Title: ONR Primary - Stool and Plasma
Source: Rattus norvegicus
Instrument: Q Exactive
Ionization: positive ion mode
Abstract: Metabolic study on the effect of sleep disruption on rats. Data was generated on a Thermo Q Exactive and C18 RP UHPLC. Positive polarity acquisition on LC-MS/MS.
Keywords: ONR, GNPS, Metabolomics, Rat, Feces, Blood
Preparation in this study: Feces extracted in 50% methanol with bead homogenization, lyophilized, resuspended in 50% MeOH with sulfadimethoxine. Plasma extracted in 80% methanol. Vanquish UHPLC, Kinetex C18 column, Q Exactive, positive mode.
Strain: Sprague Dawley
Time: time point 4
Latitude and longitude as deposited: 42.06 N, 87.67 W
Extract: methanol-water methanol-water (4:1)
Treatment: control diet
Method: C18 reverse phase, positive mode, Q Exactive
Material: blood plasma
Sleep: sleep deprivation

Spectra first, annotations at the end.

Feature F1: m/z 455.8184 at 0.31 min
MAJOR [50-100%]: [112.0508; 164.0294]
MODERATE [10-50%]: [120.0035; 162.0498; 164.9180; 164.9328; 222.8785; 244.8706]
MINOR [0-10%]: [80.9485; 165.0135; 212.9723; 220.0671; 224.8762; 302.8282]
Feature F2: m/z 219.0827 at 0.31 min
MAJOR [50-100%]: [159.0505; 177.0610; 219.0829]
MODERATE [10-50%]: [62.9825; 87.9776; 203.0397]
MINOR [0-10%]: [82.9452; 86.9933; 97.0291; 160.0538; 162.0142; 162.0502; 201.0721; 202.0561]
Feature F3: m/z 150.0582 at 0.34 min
MAJOR [50-100%]: [56.0503 [C3H6N+ (loss of C2H6O2S)]; 104.0532 [C4H10NS+ (loss of CH2O2)]; 133.0318 [C5H9O2S+ (loss of NH3)]]
MODERATE [10-50%]: [61.0114 [C2H5S+ (loss of C3H7NO2)]; 62.9824; 87.0268 [C4H7S+ (loss of CH5NO2)]; 102.0553 [C4H8NO2+ (loss of CH4S)]; 120.0034; 150.0581 [precursor]]
MINOR [0-10%]: [74.0244 [C2H4NO2+ (loss of C3H8S)]; 74.0606 [C3H8NO+ (loss of C2H4OS)]; 76.0022; 90.9037; 122.0075]
Feature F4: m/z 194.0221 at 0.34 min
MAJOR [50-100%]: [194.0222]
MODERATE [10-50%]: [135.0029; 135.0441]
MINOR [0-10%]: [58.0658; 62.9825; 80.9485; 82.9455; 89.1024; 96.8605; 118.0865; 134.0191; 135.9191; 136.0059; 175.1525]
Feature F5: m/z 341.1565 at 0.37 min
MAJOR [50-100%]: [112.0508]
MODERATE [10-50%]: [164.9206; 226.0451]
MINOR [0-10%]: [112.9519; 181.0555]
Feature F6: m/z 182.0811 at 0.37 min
MAJOR [50-100%]: [136.0757 [C8H10NO+ (loss of CH2O2)]]
MODERATE [10-50%]: [119.0493 [C8H7O+ (loss of CH5NO2)]; 123.0442 [C7H7O2+ (loss of C2H5NO)]; 147.0439 [C9H7O2+ (loss of H2O + NH3)]; 165.0546 [C9H9O3+ (loss of NH3)]]
MINOR [0-10%]: [91.0547 [C7H7+ (loss of C2H5NO3)]; 95.0495 [C6H7O+ (loss of C3H5NO2)]; 137.0791; 166.0580; 182.0810 [precursor]]
Feature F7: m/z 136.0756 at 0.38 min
MAJOR [50-100%]: [91.0547 [C7H7+ (loss of CH3NO)]; 119.0493 [C8H7O+ (loss of NH3)]; 136.0757 [precursor]]
MINOR [0-10%]: [92.0580; 107.0495; 109.0651; 118.0653 [C8H8N+ (loss of H2O)]; 120.0526]
Feature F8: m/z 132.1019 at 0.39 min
MAJOR [50-100%]: [86.0970 [C5H12N+ (loss of CH2O2)]]
MODERATE [10-50%]: [90.0555 [C3H8NO2+ (loss of C3H6)]]
MINOR [0-10%]: [69.0706; 87.1002; 132.1020 [precursor]]
Feature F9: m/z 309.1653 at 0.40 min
MAJOR [50-100%]: [84.0813 [C5H10N+]; 128.0707 [C6H10NO2+ (loss of C6H15NO5)]; 130.0499 [C5H8NO3+ (loss of C7H17NO4)]; 147.0762 [C5H11N2O3+ (loss of C7H14O4)]; 148.0426; 190.0147; 225.1230 [C11H17N2O3+ (loss of CH8O4)]]
MODERATE [10-50%]: [130.0862 [C6H12NO2+ (loss of C6H13NO5)]; 148.0041; 208.0603; 225.0885; 226.0141; 273.1441 [C12H21N2O5+ (loss of 2 H2O)]; 274.0360]
Feature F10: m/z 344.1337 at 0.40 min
MAJOR [50-100%]: [165.0546 [C9H9O3+ (loss of C6H13NO5)]; 182.0813 [C9H12NO3+ (loss of C6H10O5)]]
MODERATE [10-50%]: [85.0290 [C4H5O2+]; 119.0492 [C8H7O+]; 123.0441 [C7H7O2+]; 136.0757 [C8H10NO+]; 147.0440 [C9H7O2+ (loss of C6H15NO6)]; 148.0758 [C9H10NO+ (loss of C6H12O7)]; 178.0863 [C10H12NO2+ (loss of C5H10O6)]; 224.0919 [C11H14NO4+ (loss of C4H8O4)]; 280.1186 [C14H18NO5+ (loss of CH2O2 + H2O)]; 308.1133 [C15H18NO6+ (loss of 2 H2O)]; 326.1239 [C15H20NO7+ (loss of H2O)]]
MINOR [0-10%]: [97.0289 [C5H5O2+]]
Feature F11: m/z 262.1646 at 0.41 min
MAJOR [50-100%]: [85.0290 [C4H5O2+ (loss of C8H19NO3)]; 262.1650 [precursor]]
MODERATE [10-50%]: [60.0816 [C3H10N+]; 118.0868 [C5H12NO2+ (loss of C7H12O3)]; 145.0497 [C6H9O4+ (loss of C6H15NO)]; 164.9202; 216.1231 [C10H18NO4+ (loss of C2H6O)]; 244.1177]
MINOR [0-10%]: [72.0815 [C4H10N+ (loss of C8H14O5)]; 84.0815 [C5H10N+ (loss of C7H14O5)]; 130.0865 [C6H12NO2+ (loss of C6H12O3)]; 136.0757 [C8H10NO+ (loss of C4H14O4)]; 142.9385; 198.1126 [C10H16NO3+ (loss of C2H8O2)]]
Feature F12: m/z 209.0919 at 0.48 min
MAJOR [50-100%]: [94.0656 [C6H8N+ from *c1ccccc1N]]
MODERATE [10-50%]: [74.0243 [C2H4NO2+ (loss of C8H9NO)]; 99.0082 [C4H3O3+ (loss of C6H10N2)]; 118.0655 [C8H8N+ (loss of C2H5NO3)]; 120.0446 [C7H6NO+ from *C(=O)c1ccccc1N]; 136.0757 [C8H10NO+ from *CC(=O)c1ccccc1N]; 146.0601 [C9H8NO+ (loss of CH5NO2)]; 150.0549 [C8H8NO2+ (loss of C2H5NO)]; 163.0866 [C9H11N2O+ (loss of CH2O2)]; 174.0549 [C10H8NO2+ (loss of H2O + NH3)]; 192.0655 [C10H10NO3+ (loss of NH3)]]
MINOR [0-10%]: [95.0688; 164.0705 [C9H10NO2+ (loss of CH3NO)]; 209.0925 [precursor]]
Feature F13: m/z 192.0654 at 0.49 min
MAJOR [50-100%]: [146.0600 [C9H8NO+ (loss of CH2O2)]]
MODERATE [10-50%]: [94.0656 [C6H8N+ (loss of C4H2O3)]; 99.0081 [C4H3O3+ (loss of C6H7N)]; 104.0498 [C7H6N+ (loss of C3H4O3)]; 132.0445 [C8H6NO+ (loss of C2H4O2)]; 150.0550 [C8H8NO2+ (loss of C2H2O)]; 174.0549 [C10H8NO2+ (loss of H2O)]; 192.0654 [precursor]]
MINOR [0-10%]: [118.0652; 136.0759; 147.0641; 162.0548 [C9H8NO2+ (loss of CH2O)]; 164.0703 [C9H10NO2+ (loss of CO)]; 175.0583]
Feature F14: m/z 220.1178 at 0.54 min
MAJOR [50-100%]: [90.0555 [C3H8NO2+ (loss of C6H10O3)]]
MODERATE [10-50%]: [116.0344 [C4H6NO3+ from *C(=O)NCCC(=O)O]; 124.0758 [C7H10NO+ (loss of C2H8O4)]; 184.0969 [C9H14NO3+ (loss of 2 H2O)]; 202.1074 [C9H16NO4+ (loss of H2O)]; 220.1178 [precursor]]
MINOR [0-10%]: [69.0707 [C5H9+ (loss of C4H9NO5)]; 72.0451 [C3H6NO+ (loss of C6H12O4)]; 85.0654 [C5H9O+ (loss of C4H9NO4)]; 95.0495 [C6H7O+ (loss of C3H11NO4)]; 98.0242 [C4H4NO2+ (loss of C5H14O3)]; 103.0758 [C5H11O2+ from *C(O)C(C)(C)CO]; 113.0599 [C6H9O2+ (loss of C3H9NO3)]; 142.0864 [C7H12NO2+ (loss of C2H6O3)]]
Feature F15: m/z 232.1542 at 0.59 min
MAJOR [50-100%]: [85.0289 [C4H5O2+ (loss of C7H17NO2)]]
MODERATE [10-50%]: [173.0810 [C8H13O4+ (loss of C3H9N)]; 232.1537 [precursor]]
MINOR [0-10%]: [60.0815 [C3H10N+ (loss of C8H12O4)]; 97.9355; 102.0554 [C4H8NO2+ (loss of C7H14O2)]]
Feature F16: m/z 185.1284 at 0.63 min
MAJOR [50-100%]: [126.0915 [C7H12NO+ (loss of C2H5NO)]]
MODERATE [10-50%]: [125.1077 [C7H13N2+ (loss of C2H4O2)]; 143.1181 [C7H15N2O+ (loss of C2H2O)]; 185.1282 [precursor]]
MINOR [0-10%]: [84.9603; 98.0604 [C5H8NO+ (loss of C4H9NO)]; 100.0760 [C5H10NO+ (loss of C4H7NO)]; 127.0953]
Feature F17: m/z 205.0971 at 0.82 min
MAJOR [50-100%]: [146.0601 [C9H8NO+ (loss of C2H5NO)]; 188.0705 [C11H10NO2+ (loss of NH3)]]
MODERATE [10-50%]: [118.0654 [C8H8N+ (loss of C3H5NO2)]; 132.0810 [C9H10N+ (loss of C2H3NO2)]; 144.0806 [C10H10N+ (loss of CH3NO2)]]
MINOR [0-10%]: [147.0637; 159.0919 [C10H11N2+ (loss of CH2O2)]; 170.0601 [C11H8NO+ (loss of H2O + NH3)]]
Feature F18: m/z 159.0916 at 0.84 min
MAJOR [50-100%]: [132.0808 [C9H10N+ (loss of HCN)]; 159.0917 [precursor]]
MODERATE [10-50%]: [113.9640; 130.0653 [C9H8N+ (loss of CH3N)]]
MINOR [0-10%]: [55.9352; 72.9377; 90.9482; 115.0543 [C9H7+ (loss of CH4N2)]; 128.9507; 131.9743; 135.9452; 142.0652 [C10H8N+ (loss of NH3)]; 146.9612; 153.9556]
Feature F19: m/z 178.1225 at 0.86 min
MAJOR [50-100%]: [178.1224 [precursor]]
MODERATE [10-50%]: [58.0659 [C3H8N+ (loss of C8H8O)]; 91.0547 [C7H7+ (loss of C4H9NO)]; 119.0495 [C8H7O+ (loss of C3H9N)]; 132.0813 [C9H10N+ (loss of C2H6O)]; 172.9422]
MINOR [0-10%]: [56.9655; 119.1510; 132.1073]
Feature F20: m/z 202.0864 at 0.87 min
MAJOR [50-100%]: [184.0756 [C12H10NO+ (loss of H2O)]]
MODERATE [10-50%]: [156.0807 [C11H10N+ (loss of CH2O2)]; 202.0862 [precursor]]
MINOR [0-10%]: [60.0449; 96.1236; 157.0762; 185.0791]

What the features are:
F1 (455.8184): No confident match or formula.
F2 (219.0827): Unassigned.
F3 (150.0582): [M+H]+ of Methionine (C5H11NO2S); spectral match. C(N)(CCSC)C(=O)O. (Carboxylic acids and derivatives)
F4 (194.0221): No annotation.
F5 (341.1565): No confident match or formula.
F6 (182.0811): [M+H]+, C9H11NO3, c1(O)ccc(CC(N)C(=O)O)cc1, Tyrosine [level 2] Isomers are not excluded. Belongs to Organic acids and derivatives > Carboxylic acids and derivatives. May be an in-source fragment of F10.
F7 (136.0756): Composition C8H10NO+; not identified further. May be an in-source fragment.
F8 (132.1019): Composition C6H14NO2+; not identified further. Likely class: Carboxylic acids and derivatives.
F9 (309.1653): Likely formula C12H24N2O7 ([M+H]+, ion C12H25N2O7+). Likely class: Carboxylic acids and derivatives.
Chance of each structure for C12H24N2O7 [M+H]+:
fructosyl-lysine, NC(CCCCNCC(=O)C(O)C(O)C(O)CO)C(=O)O (31%)
NCCCCC(NCC1(O)OC(CO)C(O)C1O)C(=O)O (5%)
NCCCCC(NCC(=O)C(O)C(O)C(O)CO)C(=O)O (5%)
not listed (59%)
F10 (344.1337): Composition C15H22NO8+; not identified further. Likely class: Carboxylic acids and derivatives.
F11 (262.1646): CAR 5:0;O, C12H23NO5, [M+H]+; acylcarnitine by its class-specific fragments. The places of the oxygens and of any double bond are not determined.
F12 (209.0919): Level 2: Kynurenine | C10H12N2O3 | [M+H]+ | Nc1ccccc1C(=O)CC(N)C(=O)O. Belongs to Organic oxygen compounds / Organooxygen compounds.
F13 (192.0654): Composition C10H10NO3+; not identified further.
F14 (220.1178): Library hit: pantothenic acid; C9H17NO5; [M+H]+; CC(C)(CO)C(O)C(=O)NCCC(=O)O. Compound class: Organic oxygen compounds > Organooxygen compounds.
F15 (232.1542): Level 3: CAR 4:0 | C11H21NO4 | [M+H]+. Branching and the place of the chain on the backbone are not determined.
F16 (185.1284): Composition C9H17N2O2+; not identified further.
F17 (205.0971): [M+H]+ of Tryptophan (C11H12N2O2); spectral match. NC(Cc1c[nH]c2ccccc12)C(=O)O Could also be O=C(O)CNCc1c[nH]c2ccccc12. (Organoheterocyclic compounds > Indoles and derivatives)
F18 (159.0916): Composition C10H11N2+; not identified further.
F19 (178.1225): Composition C11H16NO+; not identified further.
Chance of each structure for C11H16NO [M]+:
(2-formylphenyl)methyl-trimethylazanium, C[N+](C)(C)Cc1ccccc1C=O (29%)
(3-formylphenyl)methyl-trimethylazanium, C[N+](C)(C)Cc1cccc(C=O)c1 (12%)
trimethyl(phenacyl)azanium, C[N+](C)(C)CC(=O)c1ccccc1 (12%)
(4-formylphenyl)methyl-trimethylazanium, C[N+](C)(C)Cc1ccc(C=O)cc1 (5%)
[(E)-2-(4-hydroxyphenyl)ethenyl]-trimethylazanium, C[N+](C)(C)C=Cc1ccc(O)cc1 (3%)
not listed (39%)
F20 (202.0864): Formula C12H11NO2 ([M+H]+), rings plus double bonds: 8. No structure assigned.
